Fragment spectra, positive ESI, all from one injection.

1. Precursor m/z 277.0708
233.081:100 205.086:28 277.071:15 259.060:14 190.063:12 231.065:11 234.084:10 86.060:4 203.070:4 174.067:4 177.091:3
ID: Composition C14H13O6+; not identified further. (p = 1.00). RT 2.9 min.
Peaks: 277.071 C14H13O6+ (precursor); 259.060 C14H11O5+ (loss of H2O); 233.081 C13H13O4+ (loss of CO2); 231.065 C13H11O4+ (loss of CH2O2); 205.086 C12H13O3+ (loss of C2O3); 203.070 C12H11O3+ (loss of C2H2O3); 190.063 C11H10O3+•

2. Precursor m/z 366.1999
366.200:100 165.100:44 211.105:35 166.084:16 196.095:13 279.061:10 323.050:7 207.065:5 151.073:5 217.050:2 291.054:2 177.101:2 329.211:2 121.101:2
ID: C16H29N3NaO5+; most likely C16H29N3O5 as [M+Na]+. No structure assigned. Likely class: Carboxylic acids and derivatives. (p = 0.98). RT 2.9 min.
Peaks: 366.200 C16H29N3NaO5+ (precursor); 211.105 C8H16N2NaO3+; 196.095 C8H15NNaO3+; 177.101 C8H14N2NaO+; 166.084 C7H13NNaO2+; 165.100 C7H14N2NaO+; 151.073 C7H12NaO2+; 121.101 C9H13+
Possible structures for C16H29N3O5 [M+Na]+ (probability): CC(=O)NCCCCC(NC(=O)C(CC(C)C)NC(C)=O)C(=O)O (in silico) (0.11); CCC(C)C(NC(C)=O)C(=O)NC(CCCCNC(C)=O)C(=O)O (in silico) (0.05); none of these (0.84)

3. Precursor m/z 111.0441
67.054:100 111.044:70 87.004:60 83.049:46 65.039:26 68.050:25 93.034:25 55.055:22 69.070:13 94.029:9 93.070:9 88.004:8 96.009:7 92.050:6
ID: Composition C6H7O2+; not identified further. (p = 1.00). RT 3.0 min.
Peaks: 111.044 C6H7O2+ (precursor); 93.034 C6H5O+ (loss of H2O); 83.049 C5H7O+ (loss of CO); 67.054 C5H7+ (loss of CO2); 65.039 C5H5+ (loss of CH2O2); 55.055 C4H7+ (loss of C2O2)

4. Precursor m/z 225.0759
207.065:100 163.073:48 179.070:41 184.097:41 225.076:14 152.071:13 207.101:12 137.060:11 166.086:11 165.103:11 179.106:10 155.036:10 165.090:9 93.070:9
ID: C11H13O5+; most likely C11H12O5 as [M+H]+. No structure assigned. (p = 0.91). RT 3.0 min.
Peaks: 225.076 C11H13O5+ (precursor); 207.065 C11H11O4+ (loss of H2O); 179.070 C10H11O3+ (loss of CH2O2); 137.060 C8H9O2+ (loss of C3H4O3); 93.070 C7H9+

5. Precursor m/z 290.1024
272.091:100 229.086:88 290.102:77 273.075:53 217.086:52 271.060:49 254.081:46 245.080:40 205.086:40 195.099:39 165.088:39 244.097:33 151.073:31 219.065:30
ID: Composition C15H16NO5+; not identified further. (p = 1.00). RT 3.0 min.
Peaks: 290.102 C15H16NO5+ (precursor); 272.091 C15H14NO4+ (loss of H2O); 254.081 C15H12NO3+ (loss of 2 H2O); 245.080 C14H13O4+ (loss of CH3NO); 244.097 C14H14NO3+ (loss of CH2O2); 229.086 C14H13O3+ (loss of CH3NO2); 219.065 C12H11O4+ (loss of C3H5NO); 217.086 C13H13O3+ (loss of C2H3NO2); 205.086 C12H13O3+ (loss of C3H3NO2)

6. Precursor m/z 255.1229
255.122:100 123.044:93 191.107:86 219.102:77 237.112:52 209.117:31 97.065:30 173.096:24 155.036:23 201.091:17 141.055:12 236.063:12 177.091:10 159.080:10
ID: C13H19O5+; most likely C13H18O5 as [M+H]+. No structure assigned. (p = 0.97). RT 3.0 min.
Peaks: 255.122 C13H19O5+ (precursor); 237.112 C13H17O4+ (loss of H2O); 219.102 C13H15O3+ (loss of 2 H2O); 209.117 C12H17O3+ (loss of CH2O2); 201.091 C13H13O2+ (loss of 3 H2O); 191.107 C12H15O2+ (loss of CH2O2 + H2O); 177.091 C11H13O2+ (loss of C2H6O3); 173.096 C12H13O+ (loss of CH6O4); 159.080 C11H11O+ (loss of C2H8O4); 141.055 C7H9O3+; 123.044 C7H7O2+; 97.065 C6H9O+

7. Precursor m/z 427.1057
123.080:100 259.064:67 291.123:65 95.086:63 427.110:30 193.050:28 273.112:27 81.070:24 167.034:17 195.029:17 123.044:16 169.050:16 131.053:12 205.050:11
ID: C19H23O9S+; most likely C19H22O9S as [M+H]+. No structure assigned. (p = 0.99). RT 3.0 min.
Peaks: 427.110 C19H23O9S+ (precursor); 291.123 C16H19O5+; 273.112 C16H17O4+; 259.064 C11H15O5S+; 205.050 C11H9O4+; 195.029 C9H7O5+; 193.050 C10H9O4+; 169.050 C8H9O4+; 167.034 C8H7O4+; 131.053 C6H11OS+; 123.080 C8H11O+; 123.044 C7H7O2+; 95.086 C7H11+; 81.070 C6H9+
Possible structures for C19H22O9S [M+H]+ (probability): CC1CCCC(S(=O)CC(=O)C(=O)O)CC(=O)c2c(O)cc(O)cc2CC(=O)O1 (in silico) (0.07); Cyclosulfoxicurvularin, CC1CCCC2C(C(=O)c3c(O)cc(O)cc3CC(=O)O1)C(O)(C(=O)O)C[S+]2[O-] (0.05); none of these (0.88)

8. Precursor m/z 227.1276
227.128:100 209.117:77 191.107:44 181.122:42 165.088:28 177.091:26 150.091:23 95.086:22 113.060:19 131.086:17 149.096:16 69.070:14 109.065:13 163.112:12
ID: C12H19O4+; most likely C12H18O4 as [M+H]+. No structure assigned. (p = 0.96). RT 3.1 min.
Peaks: 227.128 C12H19O4+ (precursor); 209.117 C12H17O3+ (loss of H2O); 191.107 C12H15O2+ (loss of 2 H2O); 181.122 C11H17O2+ (loss of CH2O2); 177.091 C11H13O2+ (loss of CH6O2); 163.112 C11H15O+ (loss of CH2O2 + H2O); 149.096 C10H13O+ (loss of C2H6O3); 131.086 C10H11+ (loss of C2H8O4); 113.060 C6H9O2+; 109.065 C7H9O+; 95.086 C7H11+; 69.070 C5H9+

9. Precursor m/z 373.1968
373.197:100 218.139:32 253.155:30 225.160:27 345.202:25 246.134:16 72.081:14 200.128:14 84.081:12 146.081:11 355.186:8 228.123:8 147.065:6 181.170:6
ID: C17H29N2O7+; most likely C17H28N2O7 as [M+H]+. No structure assigned. (p = 0.85). RT 3.1 min.
Peaks: 373.197 C17H29N2O7+ (precursor); 355.186 C17H27N2O6+ (loss of H2O); 345.202 C16H29N2O6+ (loss of CO); 253.155 C13H21N2O3+; 246.134 C11H20NO5+; 228.123 C11H18NO4+; 225.160 C12H21N2O2+; 218.139 C10H20NO4+; 200.128 C10H18NO3+; 181.170 C11H21N2+; 147.065 C6H11O4+; 146.081 C6H12NO3+; 84.081 C5H10N+; 72.081 C4H10N+

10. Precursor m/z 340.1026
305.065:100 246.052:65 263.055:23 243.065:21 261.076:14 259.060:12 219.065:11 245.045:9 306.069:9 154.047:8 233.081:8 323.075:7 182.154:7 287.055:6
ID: Composition C15H18NO8+; not identified further. (p = 1.00). RT 3.1 min.
Peaks: 323.075 C15H15O8+ (loss of NH3); 305.065 C15H13O7+ (loss of H2O + NH3); 287.055 C15H11O6+ (loss of 2 H2O + NH3); 263.055 C13H11O6+ (loss of C2H7NO2); 261.076 C14H13O5+ (loss of CH5NO3); 259.060 C14H11O5+ (loss of CH7NO3); 246.052 C13H10O5+•; 245.045 C13H9O5+ (loss of C2H9NO3); 243.065 C14H11O4+ (loss of CH7NO4); 233.081 C13H13O4+; 219.065 C12H11O4+

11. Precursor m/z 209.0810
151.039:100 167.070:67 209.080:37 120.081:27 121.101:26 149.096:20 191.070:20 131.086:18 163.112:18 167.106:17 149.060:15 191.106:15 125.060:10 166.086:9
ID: Formula only (level 4): ion C11H13O4+; adduct uncertain. RT 3.1 min.
Peaks: 209.080 C11H13O4+ (precursor); 191.070 C11H11O3+ (loss of H2O); 167.070 C9H11O3+ (loss of C2H2O); 151.039 C8H7O3+ (loss of C3H6O); 149.060 C9H9O2+ (loss of C2H4O2); 131.086 C10H11+ (loss of CH2O4); 125.060 C7H9O2+ (loss of C4H4O2); 121.101 C9H13+ (loss of C2O4)

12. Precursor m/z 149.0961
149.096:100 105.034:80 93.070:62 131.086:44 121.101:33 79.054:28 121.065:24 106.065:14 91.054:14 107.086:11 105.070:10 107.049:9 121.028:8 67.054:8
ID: Composition C10H13O+; not identified further. (p = 1.00) Co-elutes with scan 8, which gives this ion as a fragment: possibly formed in the source. RT 3.1 min.
Peaks: 149.096 C10H13O+ (precursor); 131.086 C10H11+ (loss of H2O); 121.101 C9H13+ (loss of CO); 121.065 C8H9O+ (loss of C2H4); 107.086 C8H11+ (loss of C2H2O); 107.049 C7H7O+ (loss of C3H6); 105.070 C8H9+ (loss of C2H4O); 105.034 C7H5O+ (loss of C3H8); 93.070 C7H9+ (loss of C3H4O); 91.054 C7H7+ (loss of C3H6O); 79.054 C6H7+ (loss of C4H6O); 67.054 C5H7+ (loss of C5H6O)

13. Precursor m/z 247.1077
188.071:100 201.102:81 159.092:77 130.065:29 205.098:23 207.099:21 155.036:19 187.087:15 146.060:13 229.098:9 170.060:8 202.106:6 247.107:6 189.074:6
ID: [M+H]+ of N-Acetyltryptophan (C13H14N2O3); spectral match. CC(=O)NC(Cc1c[nH]c2ccccc12)C(=O)O. RT 3.1 min.
Peaks: 247.107 C13H15N2O3+ (precursor); 205.098 C11H13N2O2+ (loss of C2H2O); 201.102 C12H13N2O+ (loss of CH2O2); 188.071 C11H10NO2+ (piece *C(Cc1c[nH]c2ccccc12)C(=O)O); 187.087 C11H11N2O+ (loss of C2H4O2); 170.060 C11H8NO+ (loss of C2H7NO2); 159.092 C10H11N2+ tryptophan immonium; 146.060 C9H8NO+; 130.065 C9H8N+ indolylmethyl (quinolinium)

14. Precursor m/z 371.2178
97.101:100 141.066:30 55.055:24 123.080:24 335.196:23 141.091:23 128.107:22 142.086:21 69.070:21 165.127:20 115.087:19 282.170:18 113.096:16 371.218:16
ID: Best ion formula, uncertain: C18H31N2O6+. Another ion of the same compound would help confirm this. (p = 0.77). RT 3.1 min.
Peaks: 371.218 C18H31N2O6+ (precursor); 335.196 C18H27N2O4+ (loss of 2 H2O); 282.170 C15H24NO4+ (loss of C3H7NO2); 165.127 C11H17O+; 142.086 C7H12NO2+; 141.091 C8H13O2+; 141.066 C6H9N2O2+; 128.107 C7H14NO+; 123.080 C8H11O+; 115.087 C5H11N2O+; 113.096 C7H13O+; 97.101 C7H13+; 69.070 C5H9+; 55.055 C4H7+

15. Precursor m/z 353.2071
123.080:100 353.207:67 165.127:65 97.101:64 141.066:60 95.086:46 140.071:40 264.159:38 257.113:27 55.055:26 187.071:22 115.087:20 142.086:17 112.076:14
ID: Composition C18H29N2O5+; not identified further. (p = 0.93). RT 3.2 min.
Peaks: 353.207 C18H29N2O5+ (precursor); 264.159 C15H22NO3+ (loss of C3H7NO2); 257.113 C11H17N2O5+ (loss of C7H12); 187.071 C7H11N2O4+; 165.127 C11H17O+; 142.086 C7H12NO2+; 141.066 C6H9N2O2+; 140.071 C7H10NO2+; 123.080 C8H11O+; 115.087 C5H11N2O+; 112.076 C6H10NO+; 97.101 C7H13+; 95.086 C7H11+; 55.055 C4H7+

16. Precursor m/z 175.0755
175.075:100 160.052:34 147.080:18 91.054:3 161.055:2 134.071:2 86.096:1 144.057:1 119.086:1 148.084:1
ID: Composition C11H11O2+; not identified further. (p = 1.00). RT 3.2 min.
Peaks: 175.075 C11H11O2+ (precursor); 160.052 C10H8O2+•; 147.080 C10H11O+ (loss of CO); 91.054 C7H7+ (loss of C4H4O2)
Possible structures for C11H10O2 [M+H]+ (probability): 4-Methoxy-1-naphthol, COc1ccc(O)c2ccccc12 (0.37); 8-Methoxynaphthalene-1-ol, COc1cccc2cccc(O)c12 (0.06); 5-methoxynaphthalen-1-ol, COc1cccc2c(O)cccc12 (0.06); none of these (0.51)

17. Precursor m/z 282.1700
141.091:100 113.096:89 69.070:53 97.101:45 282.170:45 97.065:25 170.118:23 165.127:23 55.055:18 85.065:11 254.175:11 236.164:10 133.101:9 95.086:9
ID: Composition C15H24NO4+; not identified further. (p = 0.99) Co-elutes with scan 14, which gives this ion as a fragment: possibly formed in the source. RT 3.2 min.
Peaks: 282.170 C15H24NO4+ (precursor); 254.175 C14H24NO3+ (loss of CO); 236.164 C14H22NO2+ (loss of CH2O2); 170.118 C9H16NO2+; 165.127 C11H17O+; 141.091 C8H13O2+; 133.101 C10H13+; 113.096 C7H13O+; 97.101 C7H13+; 97.065 C6H9O+; 95.086 C7H11+; 85.065 C5H9O+; 69.070 C5H9+; 55.055 C4H7+

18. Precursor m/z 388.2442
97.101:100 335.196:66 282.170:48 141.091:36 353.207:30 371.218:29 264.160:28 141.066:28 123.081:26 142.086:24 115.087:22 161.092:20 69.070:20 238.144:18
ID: C18H34N3O6+; most likely C18H30N2O6 as [M+NH4]+. No structure assigned. (p = 0.80). RT 3.2 min.
Peaks: 371.218 C18H31N2O6+ (loss of NH3); 353.207 C18H29N2O5+ (loss of H2O + NH3); 335.196 C18H27N2O4+ (loss of 2 H2O + NH3); 282.170 C15H24NO4+; 264.160 C15H22NO3+; 238.144 C13H20NO3+; 161.092 C6H13N2O3+; 142.086 C7H12NO2+; 141.091 C8H13O2+; 141.066 C6H9N2O2+; 123.081 C8H11O+; 115.087 C5H11N2O+; 97.101 C7H13+; 69.070 C5H9+

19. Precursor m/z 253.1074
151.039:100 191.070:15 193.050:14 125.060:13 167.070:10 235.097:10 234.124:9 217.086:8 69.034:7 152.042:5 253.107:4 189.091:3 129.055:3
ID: C13H17O5+; most likely C13H16O5 as [M+H]+. No structure assigned. (p = 1.00). RT 3.2 min.
Peaks: 253.107 C13H17O5+ (precursor); 235.097 C13H15O4+ (loss of H2O); 217.086 C13H13O3+ (loss of 2 H2O); 193.050 C10H9O4+ (loss of C3H8O); 191.070 C11H11O3+ (loss of C2H6O2); 167.070 C9H11O3+ (loss of C4H6O2); 151.039 C8H7O3+; 125.060 C7H9O2+; 69.034 C4H5O+

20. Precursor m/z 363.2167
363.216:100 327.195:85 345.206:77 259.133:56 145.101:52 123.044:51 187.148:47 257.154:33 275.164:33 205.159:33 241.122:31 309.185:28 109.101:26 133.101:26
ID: Composition C21H31O5+; not identified further. (p = 1.00). RT 3.2 min.
Peaks: 363.216 C21H31O5+ (precursor); 345.206 C21H29O4+ (loss of H2O); 327.195 C21H27O3+ (loss of 2 H2O); 309.185 C21H25O2+ (loss of 3 H2O); 275.164 C17H23O3+ (loss of C4H8O2); 259.133 C16H19O3+; 257.154 C17H21O2+; 205.159 C14H21O+; 187.148 C14H19+; 145.101 C11H13+; 133.101 C10H13+; 123.044 C7H7O2+; 109.101 C8H13+

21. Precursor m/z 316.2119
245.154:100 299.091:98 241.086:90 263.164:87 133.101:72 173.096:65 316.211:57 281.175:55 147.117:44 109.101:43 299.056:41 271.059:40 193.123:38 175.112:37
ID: Composition C16H30NO5+; not identified further. (p = 0.91). RT 3.2 min.
Peaks: 316.211 C16H30NO5+ (precursor); 281.175 C16H25O4+ (loss of H2O + NH3); 263.164 C16H23O3+ (loss of 2 H2O + NH3); 245.154 C16H21O2+ (loss of H9NO3); 173.096 C12H13O+; 147.117 C11H15+; 133.101 C10H13+; 109.101 C8H13+

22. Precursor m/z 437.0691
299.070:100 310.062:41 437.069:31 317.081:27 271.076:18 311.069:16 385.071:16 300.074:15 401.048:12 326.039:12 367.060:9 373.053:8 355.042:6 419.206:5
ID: No annotation. RT 3.2 min.

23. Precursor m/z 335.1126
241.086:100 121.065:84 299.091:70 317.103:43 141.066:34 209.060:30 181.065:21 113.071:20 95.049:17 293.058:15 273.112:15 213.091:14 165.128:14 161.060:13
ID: C17H19O7+; most likely C17H18O7 as [M+H]+. No structure assigned. (p = 0.94). RT 3.3 min.
Peaks: 317.103 C17H17O6+ (loss of H2O); 299.091 C17H15O5+ (loss of 2 H2O); 273.112 C16H17O4+ (loss of CH2O3); 241.086 C15H13O3+ (loss of C2H6O4); 213.091 C14H13O2+; 209.060 C14H9O2+; 181.065 C13H9O+; 161.060 C10H9O2+; 121.065 C8H9O+; 95.049 C6H7O+

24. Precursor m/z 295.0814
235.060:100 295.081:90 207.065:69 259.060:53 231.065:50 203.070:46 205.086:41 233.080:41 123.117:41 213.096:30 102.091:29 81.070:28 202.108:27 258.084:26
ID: Composition C14H15O7+; not identified further. (p = 0.99). RT 3.3 min.
Peaks: 295.081 C14H15O7+ (precursor); 259.060 C14H11O5+ (loss of 2 H2O); 235.060 C12H11O5+ (loss of C2H4O2); 231.065 C13H11O4+ (loss of CH2O2 + H2O); 207.065 C11H11O4+ (loss of C3H4O3); 205.086 C12H13O3+ (loss of C2H2O4); 203.070 C12H11O3+ (loss of C2H4O4); 81.070 C6H9+

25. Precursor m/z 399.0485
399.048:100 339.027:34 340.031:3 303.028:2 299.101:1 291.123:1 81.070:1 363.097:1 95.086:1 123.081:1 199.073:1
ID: Unassigned. RT 3.3 min.

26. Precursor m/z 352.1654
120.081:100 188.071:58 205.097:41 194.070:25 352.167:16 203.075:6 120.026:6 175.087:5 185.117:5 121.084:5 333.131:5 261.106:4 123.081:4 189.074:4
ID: Formula C20H21N3O3, ion [M+H]+. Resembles H-phe-trp-oh (NC(Cc1ccccc1)C(=O)NC(Cc1c[nH]c2ccccc12)C(=O)O) but not peak for peak; possibly an isomer. RT 3.3 min.
Peaks: 352.167 C20H22N3O3+ (precursor); 205.097 C11H13N2O2+; 188.071 C11H10NO2+; 175.087 C10H11N2O+; 120.081 C8H10N+

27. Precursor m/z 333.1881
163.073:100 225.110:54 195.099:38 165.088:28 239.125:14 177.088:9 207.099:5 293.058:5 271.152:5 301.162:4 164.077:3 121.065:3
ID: C12H25N6O5+; most likely C12H24N6O5 as [M+H]+. No structure assigned. (p = 0.98). RT 3.3 min.
Peaks: 271.152 C10H19N6O3+ (loss of C2H6O2); 239.125 C9H15N6O2+ (loss of C3H10O3); 177.088 C7H9N6+; 165.088 C6H9N6+; 163.073 C6H7N6+
Possible structures for C12H24N6O5 [M+H]+ (probability): COCN(COC)c1nc(NCO)nc(N(COC)COC)n1 (0.47); COCNc1nc(N(CO)COC)nc(N(COC)COC)n1 (0.30); none of these (0.23)

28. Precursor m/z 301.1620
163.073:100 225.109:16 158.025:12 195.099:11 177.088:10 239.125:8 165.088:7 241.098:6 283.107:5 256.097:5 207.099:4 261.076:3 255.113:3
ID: C11H21N6O4+; most likely C11H20N6O4 as [M+H]+. No structure assigned. (p = 0.92). RT 3.3 min.
Peaks: 239.125 C9H15N6O2+ (loss of C2H6O2); 225.109 C8H13N6O2+ (loss of C3H8O2); 195.099 C7H11N6O+; 165.088 C6H9N6+; 163.073 C6H7N6+
Possible structures (probability): COCNc1nc(N(CO)COC)nc(N(CO)COC)n1 as [M+H-H2O]+ (0.18); COCNc1nc(NC(C)=O)nc(N(COC)COC)n1 as [M+H]+ (0.07); COCN(CO)c1nc(NCO)nc(N(COC)COC)n1 as [M+H-H2O]+ (0.06); COCNc1nc(N(C)COC)nc(N(C=O)COC)n1 as [M+H]+ (0.04); none of these (0.65)

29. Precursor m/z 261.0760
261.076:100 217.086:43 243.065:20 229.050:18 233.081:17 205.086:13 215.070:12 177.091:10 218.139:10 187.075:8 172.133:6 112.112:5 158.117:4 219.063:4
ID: Composition C14H13O5+; not identified further. (p = 1.00). RT 3.4 min.
Peaks: 261.076 C14H13O5+ (precursor); 243.065 C14H11O4+ (loss of H2O); 233.081 C13H13O4+ (loss of CO); 229.050 C13H9O4+ (loss of CH4O); 217.086 C13H13O3+ (loss of CO2); 215.070 C13H11O3+ (loss of CH2O2); 205.086 C12H13O3+ (loss of C2O2); 187.075 C12H11O2+ (loss of C2H2O3); 177.091 C11H13O2+ (loss of C3O3)

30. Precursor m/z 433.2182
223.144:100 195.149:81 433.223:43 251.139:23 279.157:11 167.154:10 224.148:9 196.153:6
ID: Not annotated. RT 3.4 min.

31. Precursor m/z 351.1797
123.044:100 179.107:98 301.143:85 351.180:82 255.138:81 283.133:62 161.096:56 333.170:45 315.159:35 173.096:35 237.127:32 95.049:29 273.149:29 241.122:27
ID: C19H27O6+; most likely C19H26O6 as [M+H]+. No structure assigned. (p = 0.86). RT 3.4 min.
Peaks: 351.180 C19H27O6+ (precursor); 333.170 C19H25O5+ (loss of H2O); 315.159 C19H23O4+ (loss of 2 H2O); 301.143 C18H21O4+ (loss of CH6O2); 283.133 C18H19O3+ (loss of CH8O3); 273.149 C17H21O3+ (loss of C2H6O3); 255.138 C17H19O2+ (loss of C2H8O4); 241.122 C16H17O2+; 237.127 C17H17O+; 179.107 C11H15O2+; 173.096 C12H13O+; 161.096 C11H13O+; 123.044 C7H7O2+; 95.049 C6H7O+

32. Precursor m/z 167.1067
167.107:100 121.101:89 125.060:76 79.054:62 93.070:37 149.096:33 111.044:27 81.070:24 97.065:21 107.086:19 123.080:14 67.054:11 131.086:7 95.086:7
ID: Composition C10H15O2+; not identified further. (p = 1.00). RT 3.5 min.
Peaks: 167.107 C10H15O2+ (precursor); 149.096 C10H13O+ (loss of H2O); 131.086 C10H11+ (loss of 2 H2O); 125.060 C7H9O2+ (loss of C3H6); 123.080 C8H11O+ (loss of C2H4O); 121.101 C9H13+ (loss of CH2O2); 111.044 C6H7O2+ (loss of C4H8); 107.086 C8H11+ (loss of C2H4O2); 97.065 C6H9O+ (loss of C4H6O); 95.086 C7H11+ (loss of C3H4O2); 93.070 C7H9+ (loss of C3H6O2); 81.070 C6H9+ (loss of C4H6O2); 79.054 C6H7+ (loss of C4H8O2); 67.054 C5H7+

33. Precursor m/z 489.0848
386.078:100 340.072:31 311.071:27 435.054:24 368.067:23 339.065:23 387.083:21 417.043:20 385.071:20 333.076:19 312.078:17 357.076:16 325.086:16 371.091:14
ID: Unassigned. RT 3.5 min.

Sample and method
Sample origin: Alternaria
Acquired on: Q Exactive
Study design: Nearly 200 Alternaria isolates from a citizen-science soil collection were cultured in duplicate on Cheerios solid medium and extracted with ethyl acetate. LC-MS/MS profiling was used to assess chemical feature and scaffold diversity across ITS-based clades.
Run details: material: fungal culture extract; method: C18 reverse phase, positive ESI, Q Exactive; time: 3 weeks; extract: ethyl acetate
Dataset: Chemical and Genetic Fungal Diversity
MassIVE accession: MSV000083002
